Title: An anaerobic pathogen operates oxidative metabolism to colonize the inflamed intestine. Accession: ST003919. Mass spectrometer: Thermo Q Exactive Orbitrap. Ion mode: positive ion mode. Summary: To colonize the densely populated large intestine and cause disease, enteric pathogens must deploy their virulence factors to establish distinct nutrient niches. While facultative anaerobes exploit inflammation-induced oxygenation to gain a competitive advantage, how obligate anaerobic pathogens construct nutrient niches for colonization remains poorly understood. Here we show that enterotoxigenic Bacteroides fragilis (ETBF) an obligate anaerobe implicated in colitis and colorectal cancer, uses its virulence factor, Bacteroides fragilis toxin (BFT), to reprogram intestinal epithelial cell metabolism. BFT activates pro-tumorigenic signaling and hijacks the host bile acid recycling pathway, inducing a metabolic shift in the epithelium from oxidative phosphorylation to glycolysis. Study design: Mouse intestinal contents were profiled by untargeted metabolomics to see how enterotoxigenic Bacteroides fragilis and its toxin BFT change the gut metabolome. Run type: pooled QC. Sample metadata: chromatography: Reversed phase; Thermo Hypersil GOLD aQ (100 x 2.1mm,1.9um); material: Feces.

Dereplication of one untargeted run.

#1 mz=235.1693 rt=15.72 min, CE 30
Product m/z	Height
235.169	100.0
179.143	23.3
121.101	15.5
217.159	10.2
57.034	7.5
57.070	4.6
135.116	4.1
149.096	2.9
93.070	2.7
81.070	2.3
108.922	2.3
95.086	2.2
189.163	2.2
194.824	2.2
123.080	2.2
Composition C15H23O2+; not identified further.
Annotated peaks: 235.169 C15H23O2+ (precursor) | 217.159 C15H21O+ (loss of H2O) | 189.163 C14H21+ (loss of CH2O2) | 179.143 C12H19O+ (loss of C3H4O) | 149.096 C10H13O+ (loss of C5H10O) | 135.116 C10H15+ | 123.080 C8H11O+ | 121.101 C9H13+ | 95.086 C7H11+ | 93.070 C7H9+ | 81.070 C6H9+ | 57.070 C4H9+ | 57.034 C3H5O+

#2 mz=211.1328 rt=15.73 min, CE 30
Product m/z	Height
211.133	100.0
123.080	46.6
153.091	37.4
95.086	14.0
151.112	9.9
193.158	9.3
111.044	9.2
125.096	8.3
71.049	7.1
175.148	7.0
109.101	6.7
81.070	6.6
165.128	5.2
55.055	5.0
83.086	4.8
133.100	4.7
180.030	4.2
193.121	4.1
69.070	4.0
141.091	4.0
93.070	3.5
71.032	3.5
Composition C12H19O3+; not identified further.
Annotated peaks: 211.133 C12H19O3+ (precursor) | 193.121 C12H17O2+ (loss of H2O) | 165.128 C11H17O+ (loss of CH2O2) | 153.091 C9H13O2+ (loss of C3H6O) | 151.112 C10H15O+ (loss of C2H4O2) | 141.091 C8H13O2+ (loss of C4H6O) | 125.096 C8H13O+ (loss of C4H6O2) | 123.080 C8H11O+ (loss of C4H8O2) | 111.044 C6H7O2+ | 109.101 C8H13+ | 95.086 C7H11+ | 93.070 C7H9+ | 83.086 C6H11+ | 81.070 C6H9+ | 71.049 C4H7O+ | 69.070 C5H9+ | 55.055 C4H7+

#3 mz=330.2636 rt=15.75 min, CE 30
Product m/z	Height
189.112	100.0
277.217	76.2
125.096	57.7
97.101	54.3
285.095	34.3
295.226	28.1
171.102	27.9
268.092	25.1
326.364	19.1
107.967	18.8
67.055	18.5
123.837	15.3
Composition C18H36NO4+; not identified further. Likely class: Fatty Acyls.
Structure candidates for C18H32O4 [M+NH4]+, most likely first: 0.49 9-[(Z)-non-2-enoxy]-9-oxononanoic acid, CCCCCCC=CCOC(=O)CCCCCCCC(=O)O | 0.51 not listed
Annotated peaks: 295.226 C18H31O3+ (loss of H2O + NH3) | 277.217 C18H29O2+ (loss of 2 H2O + NH3) | 189.112 C9H17O4+ | 171.102 C9H15O3+ | 125.096 C8H13O+ | 97.101 C7H13+ | 67.055 C5H7+

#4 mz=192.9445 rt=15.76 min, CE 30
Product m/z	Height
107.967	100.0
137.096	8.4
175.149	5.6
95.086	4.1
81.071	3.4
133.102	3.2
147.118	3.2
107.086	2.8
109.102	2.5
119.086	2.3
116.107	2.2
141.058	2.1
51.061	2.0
Unassigned.

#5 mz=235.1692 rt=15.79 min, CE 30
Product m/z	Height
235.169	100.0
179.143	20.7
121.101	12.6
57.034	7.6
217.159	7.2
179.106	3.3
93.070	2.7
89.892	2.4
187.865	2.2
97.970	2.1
Composition C15H23O2+; not identified further.
Annotated peaks: 235.169 C15H23O2+ (precursor) | 217.159 C15H21O+ (loss of H2O) | 179.143 C12H19O+ (loss of C3H4O) | 179.106 C11H15O2+ (loss of C4H8) | 121.101 C9H13+ | 93.070 C7H9+ | 57.034 C3H5O+

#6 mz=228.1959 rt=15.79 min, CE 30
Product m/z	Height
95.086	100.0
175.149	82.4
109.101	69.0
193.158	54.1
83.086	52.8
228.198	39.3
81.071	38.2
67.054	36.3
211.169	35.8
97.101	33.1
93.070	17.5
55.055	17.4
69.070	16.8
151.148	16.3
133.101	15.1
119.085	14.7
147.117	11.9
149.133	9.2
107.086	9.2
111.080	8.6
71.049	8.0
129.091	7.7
Composition C13H26NO2+; not identified further. Likely class: Fatty Acyls.
Annotated peaks: 228.198 C13H26NO2+ (precursor) | 211.169 C13H23O2+ (loss of NH3) | 193.158 C13H21O+ (loss of H2O + NH3) | 175.149 C13H19+ (loss of 2 H2O + NH3) | 151.148 C11H19+ (loss of C2H7NO2) | 149.133 C11H17+ (loss of C2H9NO2) | 147.117 C11H15+ (loss of C2H11NO2) | 133.101 C10H13+ (loss of C3H13NO2) | 129.091 C7H13O2+ (loss of C6H13N) | 119.085 C9H11+ | 111.080 C7H11O+ | 109.101 C8H13+ | 107.086 C8H11+ | 97.101 C7H13+ | 95.086 C7H11+ | 93.070 C7H9+ | 83.086 C6H11+ | 81.071 C6H9+ | 71.049 C4H7O+ | 69.070 C5H9+ | 67.054 C5H7+ | 55.055 C4H7+

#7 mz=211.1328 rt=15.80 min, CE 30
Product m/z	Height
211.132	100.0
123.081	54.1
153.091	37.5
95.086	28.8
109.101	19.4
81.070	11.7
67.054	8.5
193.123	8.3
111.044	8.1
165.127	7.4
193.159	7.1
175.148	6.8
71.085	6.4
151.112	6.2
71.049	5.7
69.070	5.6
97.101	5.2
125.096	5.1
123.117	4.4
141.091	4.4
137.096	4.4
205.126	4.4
Composition C12H19O3+; not identified further.
Annotated peaks: 211.132 C12H19O3+ (precursor) | 193.123 C12H17O2+ (loss of H2O) | 165.127 C11H17O+ (loss of CH2O2) | 153.091 C9H13O2+ (loss of C3H6O) | 151.112 C10H15O+ (loss of C2H4O2) | 141.091 C8H13O2+ (loss of C4H6O) | 137.096 C9H13O+ (loss of C3H6O2) | 125.096 C8H13O+ (loss of C4H6O2) | 123.117 C9H15+ (loss of C3H4O3) | 123.081 C8H11O+ (loss of C4H8O2) | 111.044 C6H7O2+ | 109.101 C8H13+ | 97.101 C7H13+ | 95.086 C7H11+ | 81.070 C6H9+ | 71.085 C5H11+ | 71.049 C4H7O+ | 69.070 C5H9+ | 67.054 C5H7+

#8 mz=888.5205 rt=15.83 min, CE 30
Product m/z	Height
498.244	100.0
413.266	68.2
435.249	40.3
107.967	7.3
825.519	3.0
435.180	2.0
Unknown.

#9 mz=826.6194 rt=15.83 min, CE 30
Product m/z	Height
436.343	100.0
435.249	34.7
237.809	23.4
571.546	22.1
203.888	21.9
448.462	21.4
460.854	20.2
No confident match or formula.

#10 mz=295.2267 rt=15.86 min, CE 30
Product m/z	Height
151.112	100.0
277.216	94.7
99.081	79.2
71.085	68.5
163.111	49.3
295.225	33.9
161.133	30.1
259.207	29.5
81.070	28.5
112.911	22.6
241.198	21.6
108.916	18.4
Composition C18H31O3+; not identified further. Likely class: Fatty Acyls.
Annotated peaks: 295.225 C18H31O3+ (precursor) | 277.216 C18H29O2+ (loss of H2O) | 163.111 C11H15O+ | 161.133 C12H17+ | 151.112 C10H15O+ | 99.081 C6H11O+ | 81.070 C6H9+ | 71.085 C5H11+

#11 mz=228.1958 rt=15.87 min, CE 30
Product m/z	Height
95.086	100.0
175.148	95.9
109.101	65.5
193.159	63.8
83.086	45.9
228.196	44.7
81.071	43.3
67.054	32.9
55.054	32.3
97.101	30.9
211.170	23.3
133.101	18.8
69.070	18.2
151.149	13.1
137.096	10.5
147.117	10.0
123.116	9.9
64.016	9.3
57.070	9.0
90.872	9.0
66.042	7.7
Composition C13H26NO2+; not identified further. Likely class: Fatty Acyls.
Annotated peaks: 228.196 C13H26NO2+ (precursor) | 211.170 C13H23O2+ (loss of NH3) | 193.159 C13H21O+ (loss of H2O + NH3) | 175.148 C13H19+ (loss of 2 H2O + NH3) | 151.149 C11H19+ (loss of C2H7NO2) | 147.117 C11H15+ (loss of C2H11NO2) | 133.101 C10H13+ (loss of C3H13NO2) | 123.116 C9H15+ | 109.101 C8H13+ | 97.101 C7H13+ | 95.086 C7H11+ | 83.086 C6H11+ | 81.071 C6H9+ | 69.070 C5H9+ | 67.054 C5H7+ | 57.070 C4H9+ | 55.054 C4H7+

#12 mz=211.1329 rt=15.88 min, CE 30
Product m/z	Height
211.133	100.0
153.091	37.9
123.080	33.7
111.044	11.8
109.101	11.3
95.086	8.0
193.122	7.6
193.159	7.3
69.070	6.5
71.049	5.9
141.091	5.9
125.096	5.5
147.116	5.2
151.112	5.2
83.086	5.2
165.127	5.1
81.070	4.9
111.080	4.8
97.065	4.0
Composition C12H19O3+; not identified further.
Annotated peaks: 211.133 C12H19O3+ (precursor) | 193.122 C12H17O2+ (loss of H2O) | 165.127 C11H17O+ (loss of CH2O2) | 153.091 C9H13O2+ (loss of C3H6O) | 151.112 C10H15O+ (loss of C2H4O2) | 141.091 C8H13O2+ (loss of C4H6O) | 125.096 C8H13O+ (loss of C4H6O2) | 123.080 C8H11O+ (loss of C4H8O2) | 111.080 C7H11O+ | 111.044 C6H7O2+ | 109.101 C8H13+ | 97.065 C6H9O+ | 95.086 C7H11+ | 83.086 C6H11+ | 81.070 C6H9+ | 71.049 C4H7O+ | 69.070 C5H9+

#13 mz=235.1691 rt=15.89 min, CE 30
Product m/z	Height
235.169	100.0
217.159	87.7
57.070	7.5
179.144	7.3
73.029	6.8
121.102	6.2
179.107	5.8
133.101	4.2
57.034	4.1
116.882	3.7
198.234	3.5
Composition C15H23O2+; not identified further.
Annotated peaks: 235.169 C15H23O2+ (precursor) | 217.159 C15H21O+ (loss of H2O) | 179.144 C12H19O+ (loss of C3H4O) | 179.107 C11H15O2+ (loss of C4H8) | 133.101 C10H13+ | 121.102 C9H13+ | 73.029 C3H5O2+ | 57.070 C4H9+ | 57.034 C3H5O+

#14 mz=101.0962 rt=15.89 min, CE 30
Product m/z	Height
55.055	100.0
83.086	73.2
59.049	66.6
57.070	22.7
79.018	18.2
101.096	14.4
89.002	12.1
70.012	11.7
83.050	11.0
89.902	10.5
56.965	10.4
Likely formula C6H12O ([M+H]+, ion C6H13O+).
Structure candidates for C6H12O [M+H]+, most likely first: 0.34 Methyl isobutyl ketone, CC(=O)CC(C)C | 0.03 3-Hexen-1-ol, CCC=CCCO | 0.03 Ethyl isopropyl ketone, CCC(=O)C(C)C | 0.60 not listed
Annotated peaks: 101.096 C6H13O+ (precursor) | 83.086 C6H11+ (loss of H2O) | 59.049 C3H7O+ (loss of C3H6) | 57.070 C4H9+ (loss of C2H4O) | 55.055 C4H7+ (loss of C2H6O)

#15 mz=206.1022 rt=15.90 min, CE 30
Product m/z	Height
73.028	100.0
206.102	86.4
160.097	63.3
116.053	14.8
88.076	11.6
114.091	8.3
Likely formula C8H15NO5 ([M+H]+, ion C8H16NO5+). Likely class: Carboxylic acids and derivatives.
Structure candidates for C8H15NO5 [M+H]+, most likely first: 0.12 O=COCCN(CCO)CCOC=O (in silico) | 0.88 not listed
Annotated peaks: 206.102 C8H16NO5+ (precursor) | 160.097 C7H14NO3+ (loss of CH2O2) | 114.091 C6H12NO+ (loss of C2H4O4) | 88.076 C4H10NO+ | 73.028 C3H5O2+

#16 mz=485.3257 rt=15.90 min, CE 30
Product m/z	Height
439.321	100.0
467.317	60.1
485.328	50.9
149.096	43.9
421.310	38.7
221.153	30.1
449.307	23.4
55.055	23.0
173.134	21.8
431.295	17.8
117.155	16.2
Composition C30H45O5+; not identified further.
Structure candidates for C30H44O5 [M+H]+, most likely first: 0.06 CC1CCC23CCC4(C)C5(C)CCC6C(C)(C)C(O)C(=O)CC6(C)C5CC(=O)C4(OC2=O)C3C1C (in silico) | 0.04 C=C(C)C1CCC2(C)C(C(=O)C=C3C4CC(C)(C(=O)O)CCC4(C)CCC32C)C1(C)CCC(=O)O | 0.90 not listed
Annotated peaks: 485.328 C30H45O5+ (precursor) | 467.317 C30H43O4+ (loss of H2O) | 439.321 C29H43O3+ (loss of CH2O2) | 431.295 C30H39O2+ (loss of 3 H2O) | 421.310 C29H41O2+ (loss of CH2O2 + H2O) | 221.153 C14H21O2+ | 149.096 C10H13O+ | 55.055 C4H7+

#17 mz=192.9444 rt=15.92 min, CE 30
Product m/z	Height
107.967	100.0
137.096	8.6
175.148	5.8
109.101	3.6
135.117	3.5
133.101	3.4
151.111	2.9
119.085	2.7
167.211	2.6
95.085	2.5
No confident match or formula.

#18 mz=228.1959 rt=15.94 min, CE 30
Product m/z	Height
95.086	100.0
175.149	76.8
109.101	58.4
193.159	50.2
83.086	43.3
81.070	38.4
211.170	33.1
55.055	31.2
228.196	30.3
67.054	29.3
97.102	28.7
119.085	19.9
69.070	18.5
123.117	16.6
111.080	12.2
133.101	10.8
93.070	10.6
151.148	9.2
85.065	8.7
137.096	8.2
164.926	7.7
Composition C13H26NO2+; not identified further. Likely class: Fatty Acyls.
Annotated peaks: 228.196 C13H26NO2+ (precursor) | 211.170 C13H23O2+ (loss of NH3) | 193.159 C13H21O+ (loss of H2O + NH3) | 175.149 C13H19+ (loss of 2 H2O + NH3) | 151.148 C11H19+ (loss of C2H7NO2) | 133.101 C10H13+ (loss of C3H13NO2) | 123.117 C9H15+ | 119.085 C9H11+ | 111.080 C7H11O+ | 109.101 C8H13+ | 97.102 C7H13+ | 95.086 C7H11+ | 93.070 C7H9+ | 85.065 C5H9O+ | 83.086 C6H11+ | 81.070 C6H9+ | 69.070 C5H9+ | 67.054 C5H7+ | 55.055 C4H7+

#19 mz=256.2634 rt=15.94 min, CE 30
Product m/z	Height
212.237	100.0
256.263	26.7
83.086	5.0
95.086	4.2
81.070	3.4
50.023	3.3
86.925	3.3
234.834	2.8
Composition C16H34NO+; not identified further.
Annotated peaks: 256.263 C16H34NO+ (precursor) | 212.237 C14H30N+ (loss of C2H4O) | 95.086 C7H11+ | 83.086 C6H11+

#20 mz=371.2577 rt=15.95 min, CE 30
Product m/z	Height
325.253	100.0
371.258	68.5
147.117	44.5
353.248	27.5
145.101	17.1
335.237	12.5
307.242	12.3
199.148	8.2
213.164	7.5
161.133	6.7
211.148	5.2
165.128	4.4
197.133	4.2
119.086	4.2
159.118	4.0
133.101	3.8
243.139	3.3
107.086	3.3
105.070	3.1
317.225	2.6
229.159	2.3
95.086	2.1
Composition C24H35O3+; not identified further. Likely class: Steroids and steroid derivatives. May be an in-source fragment.
Annotated peaks: 371.258 C24H35O3+ (precursor) | 353.248 C24H33O2+ (loss of H2O) | 335.237 C24H31O+ (loss of 2 H2O) | 325.253 C23H33O+ (loss of CH2O2) | 307.242 C23H31+ (loss of CH2O2 + H2O) | 213.164 C16H21+ | 211.148 C16H19+ | 199.148 C15H19+ | 197.133 C15H17+ | 165.128 C11H17O+ | 161.133 C12H17+ | 159.118 C12H15+ | 147.117 C11H15+ | 145.101 C11H13+ | 119.086 C9H11+

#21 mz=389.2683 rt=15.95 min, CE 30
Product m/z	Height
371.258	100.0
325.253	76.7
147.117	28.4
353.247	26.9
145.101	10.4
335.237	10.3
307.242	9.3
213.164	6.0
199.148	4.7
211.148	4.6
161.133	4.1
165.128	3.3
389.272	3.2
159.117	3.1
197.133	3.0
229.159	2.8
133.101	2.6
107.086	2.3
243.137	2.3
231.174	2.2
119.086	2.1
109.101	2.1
Composition C24H37O4+; not identified further. Likely class: Steroids and steroid derivatives.
Annotated peaks: 389.272 C24H37O4+ (precursor) | 371.258 C24H35O3+ (loss of H2O) | 353.247 C24H33O2+ (loss of 2 H2O) | 335.237 C24H31O+ (loss of 3 H2O) | 325.253 C23H33O+ (loss of CH2O2 + H2O) | 307.242 C23H31+ (loss of CH6O4) | 213.164 C16H21+ | 211.148 C16H19+ | 199.148 C15H19+ | 161.133 C12H17+ | 147.117 C11H15+ | 145.101 C11H13+

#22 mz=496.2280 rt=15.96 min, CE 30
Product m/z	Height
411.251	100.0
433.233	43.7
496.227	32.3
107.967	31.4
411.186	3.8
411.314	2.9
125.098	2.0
No confident match or formula.

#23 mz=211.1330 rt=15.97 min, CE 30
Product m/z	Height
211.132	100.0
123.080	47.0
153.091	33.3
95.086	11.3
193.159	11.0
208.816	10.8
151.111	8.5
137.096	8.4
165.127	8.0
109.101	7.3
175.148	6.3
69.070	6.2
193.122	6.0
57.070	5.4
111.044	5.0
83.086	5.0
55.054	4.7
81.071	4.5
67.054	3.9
Composition C12H19O3+; not identified further.
Annotated peaks: 211.132 C12H19O3+ (precursor) | 193.122 C12H17O2+ (loss of H2O) | 165.127 C11H17O+ (loss of CH2O2) | 153.091 C9H13O2+ (loss of C3H6O) | 151.111 C10H15O+ (loss of C2H4O2) | 137.096 C9H13O+ (loss of C3H6O2) | 123.080 C8H11O+ (loss of C4H8O2) | 111.044 C6H7O2+ | 109.101 C8H13+ | 95.086 C7H11+ | 83.086 C6H11+ | 81.071 C6H9+ | 69.070 C5H9+ | 67.054 C5H7+ | 57.070 C4H9+ | 55.054 C4H7+

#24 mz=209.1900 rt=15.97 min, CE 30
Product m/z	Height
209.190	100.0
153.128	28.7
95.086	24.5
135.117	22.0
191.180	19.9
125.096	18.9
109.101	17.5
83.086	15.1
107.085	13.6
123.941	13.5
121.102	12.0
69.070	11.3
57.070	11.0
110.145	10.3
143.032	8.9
Composition C14H25O+; not identified further.
Annotated peaks: 209.190 C14H25O+ (precursor) | 191.180 C14H23+ (loss of H2O) | 153.128 C10H17O+ (loss of C4H8) | 135.117 C10H15+ (loss of C4H10O) | 125.096 C8H13O+ (loss of C6H12) | 121.102 C9H13+ (loss of C5H12O) | 109.101 C8H13+ | 107.085 C8H11+ | 95.086 C7H11+ | 83.086 C6H11+ | 69.070 C5H9+ | 57.070 C4H9+

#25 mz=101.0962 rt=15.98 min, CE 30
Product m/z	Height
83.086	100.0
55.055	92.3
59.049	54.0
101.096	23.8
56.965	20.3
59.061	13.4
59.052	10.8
Composition C6H13O+; not identified further.
Structure candidates, most likely first: 0.17 Pinacol, CC(C)(O)C(C)(C)O as [M+H-H2O]+ | 0.04 Ethyl isopropyl ketone, CCC(=O)C(C)C as [M+H]+ | 0.79 not listed
Annotated peaks: 101.096 C6H13O+ (precursor) | 83.086 C6H11+ (loss of H2O) | 59.049 C3H7O+ (loss of C3H6) | 55.055 C4H7+ (loss of C2H6O)
